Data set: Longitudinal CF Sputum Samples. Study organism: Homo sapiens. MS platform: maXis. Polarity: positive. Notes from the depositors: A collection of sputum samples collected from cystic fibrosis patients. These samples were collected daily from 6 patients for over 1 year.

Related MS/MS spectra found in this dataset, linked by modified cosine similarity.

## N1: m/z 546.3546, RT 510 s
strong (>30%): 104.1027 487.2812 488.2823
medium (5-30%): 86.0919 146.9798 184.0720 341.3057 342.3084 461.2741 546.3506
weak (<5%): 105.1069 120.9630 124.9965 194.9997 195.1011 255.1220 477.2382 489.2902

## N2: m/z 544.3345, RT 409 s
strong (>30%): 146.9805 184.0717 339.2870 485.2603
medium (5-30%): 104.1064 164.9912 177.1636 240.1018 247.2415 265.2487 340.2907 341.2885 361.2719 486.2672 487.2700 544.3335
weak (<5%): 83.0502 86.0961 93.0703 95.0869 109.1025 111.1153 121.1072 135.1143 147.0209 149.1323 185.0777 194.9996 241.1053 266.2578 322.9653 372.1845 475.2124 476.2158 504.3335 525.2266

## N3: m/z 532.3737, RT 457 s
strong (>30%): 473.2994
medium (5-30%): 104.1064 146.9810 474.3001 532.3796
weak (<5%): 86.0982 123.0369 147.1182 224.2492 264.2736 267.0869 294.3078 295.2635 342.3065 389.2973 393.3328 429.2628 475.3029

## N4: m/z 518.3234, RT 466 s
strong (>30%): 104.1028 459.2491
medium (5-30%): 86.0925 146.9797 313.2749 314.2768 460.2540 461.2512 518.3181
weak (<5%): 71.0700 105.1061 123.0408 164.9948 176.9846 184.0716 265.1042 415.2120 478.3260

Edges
N1 vs N4: delta m/z 28.0312, +C2H4
N1 vs N2: delta m/z 2.0200, +H2
N1 vs N3: delta m/z 13.9808, +O -H2

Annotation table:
N1: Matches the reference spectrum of LPC 18:0: C26H54NO7P, ion [M+Na]+. The spectrum gives chain length, not branching or attachment site.
N4: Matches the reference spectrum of LPC 16:0: C24H50NO7P, ion [M+Na]+. Branching and the place of the chain on the backbone are not determined.
N2: Ion formula C26H52NNaO7P+; adduct and structure open.
N3: Tentative: LPC O-18:0 (C26H56NO6P, [M+Na]+). The spectrum gives chain length, not branching or attachment site.
